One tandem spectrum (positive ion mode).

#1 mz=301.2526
81.0712:20 133.0998:17[C10H13+] 147.1132:24 159.1152:18 163.1469:15[C12H19+] 175.1483:16[C13H19+] 243.2035:15 283.2416:100[C21H31+ (loss of H2O)] 284.2460:24 301.2520:99[precursor]
ID: The ion is C21H33O+. Confidence 0.95. Elutes at 5.7 min.
Possible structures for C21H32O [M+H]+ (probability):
- C=CC1CCC2C3CC=C4CCC(O)CC4(C)C3CCC12C (0.15)
- CC1(C)CC2C3CC=C4CCCCC4(C)C3CCC2(C)C1=O (0.09)
- C=CC1CCC2C3CC=C4CC(O)CCC4(C)C3CCC12C (0.08)
- Allylestrenol, C=CCC1(O)CCC2C3CCC4=CCCCC4C3CCC21C (0.08)
- CCC1=CCC2C3CC=C4CC(O)CCC4(C)C3CCC12C (0.04)
- none of these (0.56)

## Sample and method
Source: Homo sapiens
Instrument: maXis impact HD
This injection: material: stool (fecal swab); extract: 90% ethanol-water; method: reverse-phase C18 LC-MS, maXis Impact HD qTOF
Title: American Gut Phase 1 - Metabolomics
